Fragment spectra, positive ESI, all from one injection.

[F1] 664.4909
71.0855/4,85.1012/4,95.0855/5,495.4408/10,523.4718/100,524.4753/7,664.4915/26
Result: PE 30:0, C35H70NO8P, [M+H]+; phosphatidylethanolamine by its class-specific fragments.
Annotated peaks: 71.0855 C5H11+; 95.0855 C7H11+; 495.4408 C31H59O4+; 523.4718 C33H63O4+; 664.4915 precursor

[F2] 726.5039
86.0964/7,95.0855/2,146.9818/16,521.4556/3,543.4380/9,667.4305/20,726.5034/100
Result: Lipid PC 30:1 (C38H74NO8P, [M+Na]+); chains and positions are not fixed.
Annotated peaks: 86.0964 C5H12N+; 95.0855 C7H11+; 146.9818 C2H5NaO4P+; 543.4380 C33H60NaO4+; 667.4305 C35H65NaO8P+ loss of C3H9N; 726.5034 precursor

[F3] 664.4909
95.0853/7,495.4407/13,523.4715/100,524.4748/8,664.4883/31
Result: Ion formula C35H71NO8P+; adduct and structure open. Likely class: Glycerophospholipids.
Annotated peaks: 95.0853 C7H11+; 495.4407 C31H59O4+; 523.4715 C33H63O4+; 664.4883 precursor

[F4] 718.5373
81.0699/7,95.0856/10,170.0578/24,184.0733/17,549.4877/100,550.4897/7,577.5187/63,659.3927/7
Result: Ion formula C39H77NO8P+; adduct and structure open. Likely class: Glycerophospholipids.
Annotated peaks: 81.0699 C6H9+; 95.0856 C7H11+; 170.0578 C4H13NO4P+; 184.0733 C5H15NO4P+; 549.4877 C35H65O4+; 577.5187 C37H69O4+

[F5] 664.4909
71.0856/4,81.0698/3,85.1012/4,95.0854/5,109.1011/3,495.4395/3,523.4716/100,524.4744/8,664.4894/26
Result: Lipid: PE 30:0 (C35H70NO8P, [M+H]+). Only the total of carbons and double bonds is known.
Annotated peaks: 71.0856 C5H11+; 95.0854 C7H11+; 523.4716 C33H63O4+; 664.4894 precursor

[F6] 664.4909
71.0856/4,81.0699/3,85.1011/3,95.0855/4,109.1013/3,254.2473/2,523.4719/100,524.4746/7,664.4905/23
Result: Fragments are those of a phosphatidylethanolamine. Mass fits PE 30:0, C35H70NO8P, as [M+H]+.
Annotated peaks: 95.0855 C7H11+; 523.4719 C33H63O4+; 664.4905 precursor

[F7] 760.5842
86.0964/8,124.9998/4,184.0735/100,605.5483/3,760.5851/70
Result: Likely formula C42H82NO8P ([M+H]+, ion C42H83NO8P+). Likely class: Glycerophospholipids.
Annotated peaks: 86.0964 C5H12N+; 124.9998 C2H6O4P+; 184.0735 C5H15NO4P+; 760.5851 precursor

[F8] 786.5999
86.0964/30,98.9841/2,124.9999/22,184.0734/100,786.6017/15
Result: Lipid: PC 36:2 (C44H84NO8P, [M+H]+). Only the total of carbons and double bonds is known.
Annotated peaks: 86.0964 C5H12N+; 124.9999 C2H6O4P+; 184.0734 C5H15NO4P+; 786.6017 precursor

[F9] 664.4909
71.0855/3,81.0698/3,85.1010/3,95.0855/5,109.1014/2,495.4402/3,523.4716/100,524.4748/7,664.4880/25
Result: Level 3: PE 30:0 | C35H70NO8P | [M+H]+.
Annotated peaks: 95.0855 C7H11+; 523.4716 C33H63O4+; 664.4880 precursor

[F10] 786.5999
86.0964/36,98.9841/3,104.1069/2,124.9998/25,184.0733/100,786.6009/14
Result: [M+H]+ of PC 36:2, C44H84NO8P (rule-based lipid annotation).
Annotated peaks: 86.0964 C5H12N+; 124.9998 C2H6O4P+; 184.0733 C5H15NO4P+; 786.6009 precursor

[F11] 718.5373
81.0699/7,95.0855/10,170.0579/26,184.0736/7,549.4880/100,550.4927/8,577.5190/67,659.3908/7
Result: Ion formula C39H77NO8P+; adduct and structure open. Likely class: Glycerophospholipids.
Annotated peaks: 81.0699 C6H9+; 95.0855 C7H11+; 170.0579 C4H13NO4P+; 184.0736 C5H15NO4P+; 549.4880 C35H65O4+; 577.5190 C37H69O4+

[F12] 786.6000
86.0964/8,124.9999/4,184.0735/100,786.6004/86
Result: Ion formula C44H85NO8P+; adduct and structure open. Likely class: Glycerophospholipids.
Annotated peaks: 86.0964 C5H12N+; 184.0735 C5H15NO4P+; 786.6004 precursor

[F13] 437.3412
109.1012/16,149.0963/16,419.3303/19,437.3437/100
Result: Ion formula C30H45O2+; adduct and structure open.
Annotated peaks: 109.1012 C8H13+; 149.0963 C10H13O+; 419.3303 C30H43O+ loss of H2O; 437.3437 precursor

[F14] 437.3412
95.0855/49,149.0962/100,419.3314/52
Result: Ion formula C30H45O2+; adduct and structure open.
Annotated peaks: 95.0855 C7H11+; 149.0962 C10H13O+; 419.3314 C30H43O+ loss of H2O
Structure candidates for C30H44O2 [M+H]+, most likely first: CC(C)=CCCC(C)=CCCC(C)=CCCC1(C)CC(=O)c2c(C)c(C)c(C)c(C)c2O1, p=7%; C=CC12CCC3C(CCC4C3(C)CCC3C(C)(C)C(=O)CCC34C)C1=C(C(C)C)C(=O)C2, p=5%; CC(=CCCC(C)=CCCC1(C)CCc2c(C)c(C)c(C)c(C)c2O1)CCC=C1COC1, p=4%; none of these, p=84%

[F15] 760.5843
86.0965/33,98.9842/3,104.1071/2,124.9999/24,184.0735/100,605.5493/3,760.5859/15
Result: Lipid: PC 34:1 (C42H82NO8P, [M+H]+). Sum composition; the individual chains are not resolved.
Annotated peaks: 86.0965 C5H12N+; 124.9999 C2H6O4P+; 184.0735 C5H15NO4P+; 760.5859 precursor

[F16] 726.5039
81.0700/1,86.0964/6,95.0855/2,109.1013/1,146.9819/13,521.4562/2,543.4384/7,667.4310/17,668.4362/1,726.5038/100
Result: Ion formula C38H74NNaO8P+; adduct and structure open.
Annotated peaks: 81.0700 C6H9+; 86.0964 C5H12N+; 95.0855 C7H11+; 109.1013 C8H13+; 146.9819 C2H5NaO4P+; 521.4562 C33H61O4+; 543.4384 C33H60NaO4+; 667.4310 C35H65NaO8P+ loss of C3H9N; 726.5038 precursor

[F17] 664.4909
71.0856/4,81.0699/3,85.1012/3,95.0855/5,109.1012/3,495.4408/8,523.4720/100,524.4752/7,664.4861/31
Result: Lipid: PE 30:0 (C35H70NO8P, [M+H]+).
Annotated peaks: 95.0855 C7H11+; 495.4408 C31H59O4+; 523.4720 C33H63O4+; 664.4861 precursor

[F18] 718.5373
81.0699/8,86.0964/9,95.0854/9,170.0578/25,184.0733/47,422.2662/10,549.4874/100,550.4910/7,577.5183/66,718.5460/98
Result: Not annotated.

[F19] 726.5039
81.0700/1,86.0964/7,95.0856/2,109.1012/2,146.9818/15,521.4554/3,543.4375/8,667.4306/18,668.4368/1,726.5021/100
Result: Lipid PC 30:1 (C38H74NO8P, [M+Na]+); chains and positions are not fixed.
Annotated peaks: 81.0700 C6H9+; 86.0964 C5H12N+; 95.0856 C7H11+; 109.1012 C8H13+; 146.9818 C2H5NaO4P+; 543.4375 C33H60NaO4+; 667.4306 C35H65NaO8P+ loss of C3H9N; 726.5021 precursor

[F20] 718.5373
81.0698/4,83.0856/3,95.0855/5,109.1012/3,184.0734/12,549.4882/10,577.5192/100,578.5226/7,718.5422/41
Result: Ion formula C39H77NO8P+; adduct and structure open. Likely class: Glycerophospholipids.
Annotated peaks: 81.0698 C6H9+; 95.0855 C7H11+; 184.0734 C5H15NO4P+; 549.4882 C35H65O4+; 577.5192 C37H69O4+; 718.5422 precursor

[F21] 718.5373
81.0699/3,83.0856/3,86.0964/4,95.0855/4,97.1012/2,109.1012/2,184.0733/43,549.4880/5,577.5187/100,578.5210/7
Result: Ion formula C39H77NO8P+; adduct and structure open. Likely class: Glycerophospholipids.
Annotated peaks: 95.0855 C7H11+; 184.0733 C5H15NO4P+; 549.4880 C35H65O4+; 577.5187 C37H69O4+

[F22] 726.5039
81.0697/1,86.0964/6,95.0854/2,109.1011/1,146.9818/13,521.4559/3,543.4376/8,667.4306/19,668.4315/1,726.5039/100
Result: Ion formula C38H74NNaO8P+; adduct and structure open. Likely class: Glycerophospholipids.
Annotated peaks: 81.0697 C6H9+; 86.0964 C5H12N+; 95.0854 C7H11+; 109.1011 C8H13+; 146.9818 C2H5NaO4P+; 521.4559 C33H61O4+; 543.4376 C33H60NaO4+; 667.4306 C35H65NaO8P+ loss of C3H9N; 726.5039 precursor

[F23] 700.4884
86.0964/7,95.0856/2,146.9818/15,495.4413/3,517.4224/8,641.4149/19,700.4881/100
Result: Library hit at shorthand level: PC 28:0 | C36H72NO8P | [M+Na]+. Belongs to phosphatidylcholine.
Annotated peaks: 86.0964 C5H12N+; 146.9818 C2H5NaO4P+; 495.4413 C31H59O4+; 517.4224 C31H58NaO4+; 641.4149 C33H63NaO8P+ loss of C3H9N; 700.4881 precursor

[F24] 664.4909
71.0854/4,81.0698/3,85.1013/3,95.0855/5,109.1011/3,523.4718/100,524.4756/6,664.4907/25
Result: PE 30:0, C35H70NO8P, [M+H]+; phosphatidylethanolamine by its class-specific fragments. Sum composition; the individual chains are not resolved.
Annotated peaks: 95.0855 C7H11+; 523.4718 C33H63O4+; 664.4907 precursor

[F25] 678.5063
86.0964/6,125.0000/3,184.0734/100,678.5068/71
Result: Likely formula C36H72NO8P ([M+H]+, ion C36H73NO8P+). Likely class: Glycerophospholipids.
Annotated peaks: 86.0964 C5H12N+; 184.0734 C5H15NO4P+; 678.5068 precursor

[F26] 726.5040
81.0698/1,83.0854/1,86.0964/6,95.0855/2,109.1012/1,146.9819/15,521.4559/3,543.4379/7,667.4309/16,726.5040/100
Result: Lipid PC 30:1 (C38H74NO8P, [M+Na]+); chains and positions are not fixed.
Annotated peaks: 81.0698 C6H9+; 83.0854 C6H11+; 86.0964 C5H12N+; 95.0855 C7H11+; 109.1012 C8H13+; 146.9819 C2H5NaO4P+; 521.4559 C33H61O4+; 543.4379 C33H60NaO4+; 667.4309 C35H65NaO8P+ loss of C3H9N; 726.5040 precursor

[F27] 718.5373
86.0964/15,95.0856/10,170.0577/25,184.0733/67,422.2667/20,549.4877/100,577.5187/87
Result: Ion formula C39H77NO8P+; adduct and structure open. Likely class: Glycerophospholipids.
Annotated peaks: 86.0964 C5H12N+; 95.0856 C7H11+; 170.0577 C4H13NO4P+; 184.0733 C5H15NO4P+; 422.2667 C20H41NO6P+; 549.4877 C35H65O4+; 577.5187 C37H69O4+

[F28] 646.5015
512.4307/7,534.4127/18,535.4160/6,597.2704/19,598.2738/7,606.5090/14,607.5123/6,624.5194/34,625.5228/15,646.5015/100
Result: Unassigned.

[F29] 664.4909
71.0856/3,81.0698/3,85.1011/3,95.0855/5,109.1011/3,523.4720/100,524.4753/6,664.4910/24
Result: [M+H]+ of PE 30:0, C35H70NO8P (rule-based lipid annotation).
Annotated peaks: 95.0855 C7H11+; 523.4720 C33H63O4+; 664.4910 precursor

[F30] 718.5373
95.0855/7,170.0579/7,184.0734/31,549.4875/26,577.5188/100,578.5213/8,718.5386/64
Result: Ion formula C39H77NO8P+; adduct and structure open. Likely class: Glycerophospholipids.
Annotated peaks: 95.0855 C7H11+; 170.0579 C4H13NO4P+; 184.0734 C5H15NO4P+; 549.4875 C35H65O4+; 577.5188 C37H69O4+; 718.5386 precursor

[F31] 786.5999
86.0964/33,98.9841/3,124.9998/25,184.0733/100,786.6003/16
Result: Ion formula C44H85NO8P+; adduct and structure open. Likely class: Glycerophospholipids.
Annotated peaks: 86.0964 C5H12N+; 124.9998 C2H6O4P+; 184.0733 C5H15NO4P+; 786.6003 precursor

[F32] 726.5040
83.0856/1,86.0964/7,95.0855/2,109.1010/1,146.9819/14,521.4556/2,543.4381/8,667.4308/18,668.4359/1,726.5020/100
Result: Lipid PC 30:1 (C38H74NO8P, [M+Na]+); chains and positions are not fixed.
Annotated peaks: 83.0856 C6H11+; 86.0964 C5H12N+; 95.0855 C7H11+; 109.1010 C8H13+; 146.9819 C2H5NaO4P+; 543.4381 C33H60NaO4+; 667.4308 C35H65NaO8P+ loss of C3H9N; 726.5020 precursor

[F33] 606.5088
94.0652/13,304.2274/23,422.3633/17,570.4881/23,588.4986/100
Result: Best ion formula, uncertain: C37H68NO5+.
Annotated peaks: 94.0652 C6H8N+; 304.2274 C19H30NO2+; 422.3633 C26H48NO3+; 570.4881 C37H64NO3+ loss of 2 H2O; 588.4986 C37H66NO4+ loss of H2O

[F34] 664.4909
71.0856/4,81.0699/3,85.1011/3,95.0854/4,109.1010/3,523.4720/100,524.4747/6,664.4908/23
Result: [M+H]+ of PE 30:0, C35H70NO8P (rule-based lipid annotation).
Annotated peaks: 523.4720 C33H63O4+; 664.4908 precursor

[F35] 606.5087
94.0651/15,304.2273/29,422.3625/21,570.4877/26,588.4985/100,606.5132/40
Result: Best ion formula, uncertain: C37H68NO5+.
Annotated peaks: 94.0651 C6H8N+; 304.2273 C19H30NO2+; 422.3625 C26H48NO3+; 570.4877 C37H64NO3+ loss of 2 H2O; 588.4985 C37H66NO4+ loss of H2O; 606.5132 precursor

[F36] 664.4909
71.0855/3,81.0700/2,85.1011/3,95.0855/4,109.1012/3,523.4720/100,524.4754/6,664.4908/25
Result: Fragments are those of a phosphatidylethanolamine. Mass fits PE 30:0, C35H70NO8P, as [M+H]+. Sum composition; the individual chains are not resolved.
Annotated peaks: 95.0855 C7H11+; 523.4720 C33H63O4+; 664.4908 precursor

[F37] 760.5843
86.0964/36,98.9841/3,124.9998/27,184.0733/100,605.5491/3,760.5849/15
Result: phosphatidylcholine; PC 34:1; C42H82NO8P; [M+H]+.
Annotated peaks: 86.0964 C5H12N+; 124.9998 C2H6O4P+; 184.0733 C5H15NO4P+; 760.5849 precursor

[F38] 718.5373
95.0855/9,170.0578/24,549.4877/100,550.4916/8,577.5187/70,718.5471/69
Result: phosphatidylethanolamine; PE 34:1; C39H76NO8P; [M+H]+. Only the total of carbons and double bonds is known.
Annotated peaks: 95.0855 C7H11+; 170.0578 C4H13NO4P+; 549.4877 C35H65O4+; 577.5187 C37H69O4+
